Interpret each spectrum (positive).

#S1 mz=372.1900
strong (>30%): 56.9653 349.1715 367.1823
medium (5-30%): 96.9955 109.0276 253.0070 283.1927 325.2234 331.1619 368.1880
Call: Unassigned. Eluted at 375 s.

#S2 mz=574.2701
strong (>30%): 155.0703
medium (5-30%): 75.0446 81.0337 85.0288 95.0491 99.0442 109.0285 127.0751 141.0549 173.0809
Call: Likely formula C23H40O15 ([M+NH4]+, ion C23H44NO15+). Confidence 0.80. Eluted at 304 s.
Assigned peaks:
m/z 75.0446 C3H7O2+
m/z 81.0337 C5H5O+
m/z 85.0288 C4H5O2+
m/z 95.0491 C6H7O+
m/z 99.0442 C5H7O2+
m/z 109.0285 C6H5O2+
m/z 127.0751 C7H11O2+
m/z 141.0549 C7H9O3+
m/z 155.0703 C8H11O3+
m/z 173.0809 C8H13O4+

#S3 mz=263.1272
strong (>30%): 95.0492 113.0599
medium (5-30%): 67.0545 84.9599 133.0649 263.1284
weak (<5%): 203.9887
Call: The ion is C15H19O4+. Confidence 1.00. Eluted at 349 s.
Assigned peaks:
m/z 67.0545 C5H7+
m/z 95.0492 C6H7O+
m/z 113.0599 C6H9O2+
m/z 133.0649 C9H9O+
m/z 263.1284 C15H19O4+ precursor

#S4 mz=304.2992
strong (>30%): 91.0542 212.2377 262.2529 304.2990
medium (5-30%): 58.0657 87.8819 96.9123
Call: Benzododecinium, CCCCCCCCCCCC[N+](C)(C)Cc1ccccc1 or a close isomer (C21H38N, [M]+). Class: Benzene and substituted derivatives. Confidence 0.93. Eluted at 379 s.
Chance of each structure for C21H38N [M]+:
Benzododecinium, CCCCCCCCCCCC[N+](C)(C)Cc1ccccc1: 93%
not listed: 7%
Assigned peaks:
m/z 58.0657 C3H8N+
m/z 91.0542 C7H7+
m/z 212.2377 C14H30N+ (C7H8 lost)
m/z 262.2529 C18H32N+ (C3H6 lost)
m/z 304.2990 C21H38N+ precursor

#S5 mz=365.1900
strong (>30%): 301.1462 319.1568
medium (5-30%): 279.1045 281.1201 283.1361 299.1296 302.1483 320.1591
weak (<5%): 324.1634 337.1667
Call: No confident match or formula. Eluted at 452 s.

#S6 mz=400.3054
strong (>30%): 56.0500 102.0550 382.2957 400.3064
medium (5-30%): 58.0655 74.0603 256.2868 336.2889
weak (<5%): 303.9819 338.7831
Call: The ion is C22H42NO5+. Class: Carboxylic acids and derivatives. Confidence 0.96. Eluted at 319 s.
Assigned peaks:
m/z 56.0500 C3H6N+
m/z 58.0655 C3H8N+
m/z 74.0603 C3H8NO+
m/z 102.0550 C4H8NO2+
m/z 336.2889 C21H38NO2+ (CH2O2 + H2O lost)
m/z 382.2957 C22H40NO4+ (H2O lost)
m/z 400.3064 C22H42NO5+ precursor

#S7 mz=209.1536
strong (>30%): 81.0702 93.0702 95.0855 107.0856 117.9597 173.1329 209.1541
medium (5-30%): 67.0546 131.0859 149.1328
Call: The ion is C13H21O2+. Confidence 1.00. Eluted at 490 s.
Assigned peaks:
m/z 67.0546 C5H7+
m/z 81.0702 C6H9+
m/z 93.0702 C7H9+
m/z 95.0855 C7H11+
m/z 107.0856 C8H11+
m/z 131.0859 C10H11+ (C3H10O2 lost)
m/z 149.1328 C11H17+ (C2H4O2 lost)
m/z 173.1329 C13H17+ (2 H2O lost)
m/z 209.1541 C13H21O2+ precursor

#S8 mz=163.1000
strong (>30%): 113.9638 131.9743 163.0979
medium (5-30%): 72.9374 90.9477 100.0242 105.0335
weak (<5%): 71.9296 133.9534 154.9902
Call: No confident match or formula. Eluted at 405 s.

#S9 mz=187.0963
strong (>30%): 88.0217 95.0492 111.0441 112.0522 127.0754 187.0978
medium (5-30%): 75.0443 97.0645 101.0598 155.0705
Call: The ion is C9H15O4+. Confidence 0.98. Eluted at 323 s.
Assigned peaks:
m/z 75.0443 C3H7O2+
m/z 95.0492 C6H7O+ (C3H8O3 lost)
m/z 97.0645 C6H9O+ (C3H6O3 lost)
m/z 101.0598 C5H9O2+ (C4H6O2 lost)
m/z 111.0441 C6H7O2+ (C3H8O2 lost)
m/z 127.0754 C7H11O2+ (C2H4O2 lost)
m/z 155.0705 C8H11O3+ (CH4O lost)
m/z 187.0978 C9H15O4+ precursor

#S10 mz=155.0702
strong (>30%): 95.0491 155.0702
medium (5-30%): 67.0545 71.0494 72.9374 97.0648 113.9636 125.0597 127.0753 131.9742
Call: The ion is C8H11O3+. Confidence 1.00. Eluted at 296 s.
Assigned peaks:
m/z 67.0545 C5H7+ (C3H4O3 lost)
m/z 71.0494 C4H7O+ (C4H4O2 lost)
m/z 95.0491 C6H7O+ (C2H4O2 lost)
m/z 97.0648 C6H9O+ (C2H2O2 lost)
m/z 125.0597 C7H9O2+ (CH2O lost)
m/z 127.0753 C7H11O2+ (CO lost)
m/z 155.0702 C8H11O3+ precursor

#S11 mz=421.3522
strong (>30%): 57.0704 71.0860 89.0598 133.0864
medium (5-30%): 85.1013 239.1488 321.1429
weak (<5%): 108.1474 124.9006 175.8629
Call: Likely formula C23H48O6 ([M+H]+, ion C23H49O6+). Class: Organooxygen compounds. Confidence 0.96. Eluted at 419 s.
Chance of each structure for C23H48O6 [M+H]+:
2-[2-[2-[2-(2-tridecoxyethoxy)ethoxy]ethoxy]ethoxy]ethanol, CCCCCCCCCCCCCOCCOCCOCCOCCOCCO: 48%
not listed: 52%
Assigned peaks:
m/z 57.0704 C4H9+
m/z 71.0860 C5H11+
m/z 85.1013 C6H13+
m/z 239.1488 C10H23O6+

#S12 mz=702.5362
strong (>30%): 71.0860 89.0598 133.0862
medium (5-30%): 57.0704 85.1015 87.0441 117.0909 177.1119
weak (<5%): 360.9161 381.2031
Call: Likely formula C35H72O12 ([M+NH4]+, ion C35H76NO12+). Confidence 0.94. Eluted at 443 s.
Chance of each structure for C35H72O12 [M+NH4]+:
CCCCCCCCCCCCCOCCOCCOCCOCCOCCOCCOCCOCCOCCOCCOCCO: 30%
CC(C)CCCCCCCCCCOCCOCCOCCOCCOCCOCCOCCOCCOCCOCCOCCO: 8%
not listed: 62%
Assigned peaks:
m/z 57.0704 C4H9+
m/z 71.0860 C5H11+
m/z 85.1015 C6H13+
m/z 87.0441 C4H7O2+
m/z 89.0598 C4H9O2+
m/z 117.0909 C6H13O2+
m/z 133.0862 C6H13O3+
m/z 177.1119 C8H17O4+

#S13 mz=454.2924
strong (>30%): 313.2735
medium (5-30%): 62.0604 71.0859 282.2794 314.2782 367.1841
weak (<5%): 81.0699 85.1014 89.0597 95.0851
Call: [M+H]+ of LPE 16:0, C21H44NO7P (rule-based lipid annotation). Eluted at 373 s.
Assigned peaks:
m/z 62.0604 C2H8NO+
m/z 71.0859 C5H11+
m/z 282.2794 C18H36NO+
m/z 313.2735 C19H37O3+

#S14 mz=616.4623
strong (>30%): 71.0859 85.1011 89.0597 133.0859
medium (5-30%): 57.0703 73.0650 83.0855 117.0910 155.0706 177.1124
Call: Likely formula C30H62O11 ([M+NH4]+, ion C30H66NO11+). Class: Organooxygen compounds. Confidence 0.97. Eluted at 365 s.
Chance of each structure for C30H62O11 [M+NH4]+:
CCCCCCCCCCOCCOCCOCCOCCOCCOCCOCCOCCOCCOCCO: 46%
not listed: 54%
Assigned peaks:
m/z 57.0703 C4H9+
m/z 71.0859 C5H11+
m/z 73.0650 C4H9O+
m/z 83.0855 C6H11+
m/z 85.1011 C6H13+
m/z 89.0597 C4H9O2+
m/z 117.0910 C6H13O2+
m/z 133.0859 C6H13O3+
m/z 155.0706 C8H11O3+
m/z 177.1124 C8H17O4+

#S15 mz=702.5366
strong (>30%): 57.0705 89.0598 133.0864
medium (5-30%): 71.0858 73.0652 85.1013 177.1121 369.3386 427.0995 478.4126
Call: Likely formula C35H72O12 ([M+NH4]+, ion C35H76NO12+). Class: Organooxygen compounds. Confidence 0.93. Eluted at 412 s.
Chance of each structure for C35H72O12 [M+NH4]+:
CCCCCCCCCCCCCOCCOCCOCCOCCOCCOCCOCCOCCOCCOCCOCCO: 30%
CC(C)CCCCCCCCCCOCCOCCOCCOCCOCCOCCOCCOCCOCCOCCOCCO: 8%
not listed: 62%
Assigned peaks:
m/z 57.0705 C4H9+
m/z 71.0858 C5H11+
m/z 73.0652 C4H9O+
m/z 85.1013 C6H13+
m/z 89.0598 C4H9O2+
m/z 133.0864 C6H13O3+
m/z 177.1121 C8H17O4+

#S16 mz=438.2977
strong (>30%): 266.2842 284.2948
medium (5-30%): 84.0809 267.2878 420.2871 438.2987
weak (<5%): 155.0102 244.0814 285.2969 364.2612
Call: [M+H]+ of C21H44NO6P. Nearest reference: LPE O-16:1; the fit is partial. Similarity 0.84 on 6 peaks. Eluted at 383 s.
Assigned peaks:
m/z 84.0809 C5H10N+
m/z 155.0102 C3H8O5P+
m/z 266.2842 C18H36N+
m/z 284.2948 C18H38NO+
m/z 364.2612 C18H39NO4P+ (C3H6O2 lost)
m/z 420.2871 C21H43NO5P+ (H2O lost)
m/z 438.2987 C21H45NO6P+ precursor

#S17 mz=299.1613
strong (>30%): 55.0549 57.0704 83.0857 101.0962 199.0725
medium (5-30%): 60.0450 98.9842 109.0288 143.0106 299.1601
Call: [M+H]+ of Bis(2-butoxyethyl) hydrogen phosphate (C12H27O6P); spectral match. CCCCOCCOP(=O)(O)OCCOCCCC. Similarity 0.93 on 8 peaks. Eluted at 394 s.
Assigned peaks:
m/z 55.0549 C4H7+
m/z 57.0704 C4H9+ from *CCCC
m/z 83.0857 C6H11+
m/z 98.9842 H4O4P+
m/z 101.0962 C6H13O+ from *CCOCCCC
m/z 143.0106 C2H8O5P+
m/z 199.0725 C6H16O5P+ from *OP(=O)(O)OCCOCCCC
m/z 299.1601 C12H28O6P+ precursor

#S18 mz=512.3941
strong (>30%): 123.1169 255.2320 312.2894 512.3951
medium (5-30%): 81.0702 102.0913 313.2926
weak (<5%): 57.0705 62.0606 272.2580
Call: Ion formula probably C29H54NO6+. Confidence 0.77. Eluted at 399 s.
Assigned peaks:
m/z 81.0702 C6H9+
m/z 102.0913 C5H12NO+
m/z 123.1169 C9H15+
m/z 255.2320 C16H31O2+
m/z 312.2894 C19H38NO2+
m/z 512.3951 C29H54NO6+ precursor

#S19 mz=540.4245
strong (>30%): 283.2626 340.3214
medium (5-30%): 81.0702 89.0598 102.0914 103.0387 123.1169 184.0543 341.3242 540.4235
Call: Likely formula C31H57NO6 ([M+H]+, ion C31H58NO6+). Confidence 0.94. Eluted at 438 s.
Chance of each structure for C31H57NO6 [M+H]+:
CCCCCCCCCCCCCCCC(=O)OCCN1C(C)(C)CC(OC(=O)CCC(=O)O)CC1(C)C (in silico): 23%
not listed: 77%
Assigned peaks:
m/z 81.0702 C6H9+
m/z 102.0914 C5H12NO+
m/z 103.0387 C4H7O3+
m/z 123.1169 C9H15+
m/z 283.2626 C18H35O2+
m/z 340.3214 C21H42NO2+
m/z 540.4235 C31H58NO6+ precursor

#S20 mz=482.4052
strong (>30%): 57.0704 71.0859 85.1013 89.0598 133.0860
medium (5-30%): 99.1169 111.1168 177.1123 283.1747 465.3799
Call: Likely formula C25H52O7 ([M+NH4]+, ion C25H56NO7+). Confidence 1.00. Eluted at 427 s.
Chance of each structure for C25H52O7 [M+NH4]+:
CCCCCCCCCCCCCOCCOCCOCCOCCOCCOCCO: 30%
CC(C)CCCCCCCCCCOCCOCCOCCOCCOCCOCCO: 11%
not listed: 59%
Assigned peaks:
m/z 57.0704 C4H9+
m/z 71.0859 C5H11+
m/z 85.1013 C6H13+
m/z 99.1169 C7H15+
m/z 111.1168 C8H15+
m/z 283.1747 C12H27O7+
m/z 465.3799 C25H53O7+ (NH3 lost)

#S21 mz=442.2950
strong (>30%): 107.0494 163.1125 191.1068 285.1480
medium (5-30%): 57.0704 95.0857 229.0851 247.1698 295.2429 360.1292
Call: Likely formula C27H36O4 ([M+NH4]+, ion C27H40NO4+). Confidence 0.94. Eluted at 489 s.
Assigned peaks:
m/z 57.0704 C4H9+
m/z 95.0857 C7H11+
m/z 107.0494 C7H7O+
m/z 163.1125 C11H15O+
m/z 191.1068 C12H15O2+
m/z 229.0851 C14H13O3+
m/z 247.1698 C16H23O2+
m/z 285.1480 C18H21O3+
m/z 295.2429 C22H31+

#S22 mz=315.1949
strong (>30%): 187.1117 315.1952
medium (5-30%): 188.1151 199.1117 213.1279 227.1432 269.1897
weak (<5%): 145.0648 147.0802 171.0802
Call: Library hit: 1,4a-dimethyl-9-oxo-7-propan-2-yl-3,4,10,10a-tetrahydro-2H-phenanthrene-1-carboxylic acid; C20H26O3; [M+H]+; CC(C)c1ccc2c(c1)C(=O)CC1C(C)(C(=O)O)CCCC21C. Eluted at 364 s.
Assigned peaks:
m/z 145.0648 C10H9O+
m/z 147.0802 C10H11O+
m/z 171.0802 C12H11O+
m/z 187.1117 C13H15O+
m/z 199.1117 C14H15O+
m/z 213.1279 C15H17O+
m/z 227.1432 C16H19O+ (C4H8O2 lost)
m/z 269.1897 C19H25O+ (CH2O2 lost)
m/z 315.1952 C20H27O3+ precursor

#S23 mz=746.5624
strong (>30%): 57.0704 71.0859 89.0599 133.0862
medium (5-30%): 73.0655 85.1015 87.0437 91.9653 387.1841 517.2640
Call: Likely formula C37H76O13 ([M+NH4]+, ion C37H80NO13+). Confidence 0.96. Eluted at 412 s.
Chance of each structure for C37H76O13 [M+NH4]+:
CCCCCCCCCCCCCOCCOCCOCCOCCOCCOCCOCCOCCOCCOCCOCCOCCO: 30%
CC(C)CCCCCCCCCCOCCOCCOCCOCCOCCOCCOCCOCCOCCOCCOCCOCCO: 6%
not listed: 64%
Assigned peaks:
m/z 57.0704 C4H9+
m/z 71.0859 C5H11+
m/z 73.0655 C4H9O+
m/z 85.1015 C6H13+
m/z 87.0437 C4H7O2+
m/z 89.0599 C4H9O2+
m/z 133.0862 C6H13O3+

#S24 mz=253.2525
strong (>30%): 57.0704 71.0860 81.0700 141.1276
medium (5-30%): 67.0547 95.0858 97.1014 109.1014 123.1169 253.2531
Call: The ion is C17H33O+. Class: Fatty Acyls. Confidence 1.00. Eluted at 429 s.
Assigned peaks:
m/z 57.0704 C4H9+
m/z 67.0547 C5H7+
m/z 71.0860 C5H11+
m/z 81.0700 C6H9+
m/z 95.0858 C7H11+
m/z 97.1014 C7H13+
m/z 109.1014 C8H13+
m/z 123.1169 C9H15+
m/z 141.1276 C9H17O+
m/z 253.2531 C17H33O+ precursor

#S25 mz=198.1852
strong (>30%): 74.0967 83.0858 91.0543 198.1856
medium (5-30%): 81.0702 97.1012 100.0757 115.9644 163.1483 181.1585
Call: The ion is C12H24NO+. Confidence 0.99. Eluted at 490 s.
Assigned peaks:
m/z 74.0967 C4H12N+
m/z 81.0702 C6H9+
m/z 83.0858 C6H11+
m/z 91.0543 C7H7+
m/z 97.1012 C7H13+
m/z 100.0757 C5H10NO+ (C7H14 lost)
m/z 163.1483 C12H19+ (H2O + NH3 lost)
m/z 181.1585 C12H21O+ (NH3 lost)
m/z 198.1856 C12H24NO+ precursor

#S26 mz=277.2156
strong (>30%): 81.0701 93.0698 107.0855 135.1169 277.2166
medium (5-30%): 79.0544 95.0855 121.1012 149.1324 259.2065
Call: C18H30O3, [M+H-H2O]+: FA 18:3;O or an isomer (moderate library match). The places of the oxygens and of any double bond are not determined. Eluted at 341 s.
Assigned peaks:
m/z 79.0544 C6H7+
m/z 81.0701 C6H9+
m/z 93.0698 C7H9+
m/z 95.0855 C7H11+
m/z 107.0855 C8H11+
m/z 121.1012 C9H13+
m/z 135.1169 C10H15+
m/z 149.1324 C11H17+
m/z 259.2065 C18H27O+ (H2O lost)
m/z 277.2166 C18H29O2+ precursor

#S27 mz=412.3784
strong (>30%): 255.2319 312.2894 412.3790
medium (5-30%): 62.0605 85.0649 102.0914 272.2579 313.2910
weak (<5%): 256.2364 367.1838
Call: Likely formula C25H49NO3 ([M+H]+, ion C25H50NO3+). Confidence 0.88. Eluted at 389 s.
Chance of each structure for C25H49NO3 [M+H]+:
CCCCCCCCCCCCCC(=O)OCCN1C(C)(C)CC(O)CC1(C)C (in silico): 18%
not listed: 82%
Assigned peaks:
m/z 62.0605 C2H8NO+
m/z 85.0649 C5H9O+
m/z 102.0914 C5H12NO+
m/z 255.2319 C16H31O2+
m/z 272.2579 C16H34NO2+
m/z 312.2894 C19H38NO2+
m/z 412.3790 C25H50NO3+ precursor

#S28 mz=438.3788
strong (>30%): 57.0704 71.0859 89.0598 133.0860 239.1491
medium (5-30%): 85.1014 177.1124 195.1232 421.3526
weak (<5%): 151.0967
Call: Likely formula C23H48O6 ([M+NH4]+, ion C23H52NO6+). Class: Organooxygen compounds. Confidence 0.99. Eluted at 435 s.
Chance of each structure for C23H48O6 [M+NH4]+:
2-[2-[2-[2-(2-tridecoxyethoxy)ethoxy]ethoxy]ethoxy]ethanol, CCCCCCCCCCCCCOCCOCCOCCOCCOCCO: 30%
not listed: 70%
Assigned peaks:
m/z 57.0704 C4H9+
m/z 71.0859 C5H11+
m/z 85.1014 C6H13+
m/z 195.1232 C8H19O5+
m/z 239.1491 C10H23O6+
m/z 421.3526 C23H49O6+ (NH3 lost)

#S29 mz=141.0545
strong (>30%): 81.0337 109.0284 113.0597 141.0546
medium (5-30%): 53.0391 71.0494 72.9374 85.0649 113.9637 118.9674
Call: The ion is C7H9O3+. Confidence 1.00. Eluted at 306 s.
Assigned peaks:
m/z 53.0391 C4H5+ (C3H4O3 lost)
m/z 71.0494 C4H7O+ (C3H2O2 lost)
m/z 81.0337 C5H5O+ (C2H4O2 lost)
m/z 85.0649 C5H9O+ (C2O2 lost)
m/z 109.0284 C6H5O2+ (CH4O lost)
m/z 113.0597 C6H9O2+ (CO lost)
m/z 141.0546 C7H9O3+ precursor

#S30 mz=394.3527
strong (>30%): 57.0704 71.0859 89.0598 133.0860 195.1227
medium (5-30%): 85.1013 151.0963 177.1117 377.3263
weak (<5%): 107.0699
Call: Likely formula C21H44O5 ([M+NH4]+, ion C21H48NO5+). Confidence 0.99. Eluted at 437 s.
Chance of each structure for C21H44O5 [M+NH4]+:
2-[2-[2-(2-tridecoxyethoxy)ethoxy]ethoxy]ethanol, CCCCCCCCCCCCCOCCOCCOCCOCCO: 30%
2-[2-[2-[2-(11-methyldodecoxy)ethoxy]ethoxy]ethoxy]ethanol, CC(C)CCCCCCCCCCOCCOCCOCCOCCO: 5%
not listed: 65%
Assigned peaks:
m/z 57.0704 C4H9+
m/z 71.0859 C5H11+
m/z 85.1013 C6H13+
m/z 151.0963 C6H15O4+
m/z 195.1227 C8H19O5+
m/z 377.3263 C21H45O5+ (NH3 lost)

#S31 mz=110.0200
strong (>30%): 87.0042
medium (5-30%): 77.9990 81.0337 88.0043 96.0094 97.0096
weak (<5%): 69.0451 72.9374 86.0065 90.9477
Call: Unassigned. Eluted at 396 s.

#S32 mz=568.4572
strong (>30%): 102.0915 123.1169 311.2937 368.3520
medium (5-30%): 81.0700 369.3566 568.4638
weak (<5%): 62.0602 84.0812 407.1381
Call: The ion is C33H62NO6+. Confidence 0.99. Eluted at 483 s.
Assigned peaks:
m/z 62.0602 C2H8NO+
m/z 81.0700 C6H9+
m/z 102.0915 C5H12NO+
m/z 123.1169 C9H15+
m/z 311.2937 C20H39O2+
m/z 368.3520 C23H46NO2+
m/z 568.4638 C33H62NO6+ precursor

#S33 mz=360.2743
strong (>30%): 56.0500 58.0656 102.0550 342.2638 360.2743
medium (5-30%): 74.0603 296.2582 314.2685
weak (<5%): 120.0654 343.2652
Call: Likely formula C19H37NO5 ([M+H]+, ion C19H38NO5+). Class: Carboxylic acids and derivatives. Confidence 0.92. Eluted at 287 s.
Assigned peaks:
m/z 56.0500 C3H6N+
m/z 58.0656 C3H8N+
m/z 74.0603 C3H8NO+
m/z 102.0550 C4H8NO2+
m/z 120.0654 C4H10NO3+
m/z 296.2582 C18H34NO2+ (CH2O2 + H2O lost)
m/z 314.2685 C18H36NO3+ (CH2O2 lost)
m/z 342.2638 C19H36NO4+ (H2O lost)
m/z 360.2743 C19H38NO5+ precursor

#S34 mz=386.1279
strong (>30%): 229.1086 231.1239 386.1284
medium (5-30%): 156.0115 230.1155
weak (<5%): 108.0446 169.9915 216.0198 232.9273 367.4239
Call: Likely formula C18H19N5O3S ([M+H]+, ion C18H20N5O3S+). Class: Benzene and substituted derivatives. Confidence 0.98. Eluted at 308 s.
Chance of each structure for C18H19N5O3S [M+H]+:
Nc1ccc(S(=O)(=O)Nc2nc3ccccc3nc2N2CCOCC2)cc1: 11%
not listed: 89%
Assigned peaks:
m/z 108.0446 C6H6NO+
m/z 156.0115 C6H6NO2S+
m/z 169.9915 C6H4NO3S+
m/z 229.1086 C12H13N4O+
m/z 230.1155 C12H14N4O+•
m/z 231.1239 C12H15N4O+
m/z 386.1284 C18H20N5O3S+ precursor

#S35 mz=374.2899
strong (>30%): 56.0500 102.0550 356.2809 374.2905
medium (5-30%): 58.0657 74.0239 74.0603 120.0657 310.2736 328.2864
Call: Likely formula C20H39NO5 ([M+H]+, ion C20H40NO5+). Confidence 0.98. Eluted at 304 s.
Assigned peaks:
m/z 56.0500 C3H6N+
m/z 58.0657 C3H8N+
m/z 74.0239 C2H4NO2+
m/z 74.0603 C3H8NO+
m/z 102.0550 C4H8NO2+
m/z 120.0657 C4H10NO3+
m/z 310.2736 C19H36NO2+ (CH2O2 + H2O lost)
m/z 356.2809 C20H38NO4+ (H2O lost)
m/z 374.2905 C20H40NO5+ precursor

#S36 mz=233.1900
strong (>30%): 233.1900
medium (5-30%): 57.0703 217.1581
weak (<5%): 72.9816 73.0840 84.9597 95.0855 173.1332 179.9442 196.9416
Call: The ion is C16H25O+. Confidence 0.94. Eluted at 391 s.
Assigned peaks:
m/z 57.0703 C4H9+
m/z 95.0855 C7H11+
m/z 173.1332 C13H17+ (C3H8O lost)
m/z 217.1581 C15H21O+ (CH4 lost)
m/z 233.1900 C16H25O+ precursor

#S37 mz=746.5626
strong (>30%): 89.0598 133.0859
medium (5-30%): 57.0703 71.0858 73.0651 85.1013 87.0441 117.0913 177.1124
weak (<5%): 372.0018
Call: Likely formula C37H76O13 ([M+NH4]+, ion C37H80NO13+). Class: Organooxygen compounds. Confidence 0.96. Eluted at 443 s.
Chance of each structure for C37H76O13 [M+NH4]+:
CCCCCCCCCCCCCOCCOCCOCCOCCOCCOCCOCCOCCOCCOCCOCCOCCO: 30%
CC(C)CCCCCCCCCCOCCOCCOCCOCCOCCOCCOCCOCCOCCOCCOCCOCCO: 6%
not listed: 64%
Assigned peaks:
m/z 57.0703 C4H9+
m/z 71.0858 C5H11+
m/z 73.0651 C4H9O+
m/z 85.1013 C6H13+
m/z 87.0441 C4H7O2+
m/z 89.0598 C4H9O2+
m/z 117.0913 C6H13O2+
m/z 133.0859 C6H13O3+
m/z 177.1124 C8H17O4+

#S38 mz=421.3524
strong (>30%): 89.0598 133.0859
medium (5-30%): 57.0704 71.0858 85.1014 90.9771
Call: Likely formula C23H48O6 ([M+H]+, ion C23H49O6+). Confidence 0.96. Eluted at 450 s.
Chance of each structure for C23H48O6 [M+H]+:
2-[2-[2-[2-(2-tridecoxyethoxy)ethoxy]ethoxy]ethoxy]ethanol, CCCCCCCCCCCCCOCCOCCOCCOCCOCCO: 48%
not listed: 52%
Assigned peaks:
m/z 57.0704 C4H9+
m/z 71.0858 C5H11+
m/z 85.1014 C6H13+

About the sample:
Sample origin: Homo sapiens
Instrument: Q Exactive
Study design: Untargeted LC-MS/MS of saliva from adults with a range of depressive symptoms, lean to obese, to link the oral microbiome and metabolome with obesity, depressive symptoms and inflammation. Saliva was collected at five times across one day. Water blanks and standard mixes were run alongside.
Sample metadata: time: 16:00 h; extract: 80% methanol; material: saliva
Data set: SEED - Saliva Dataset
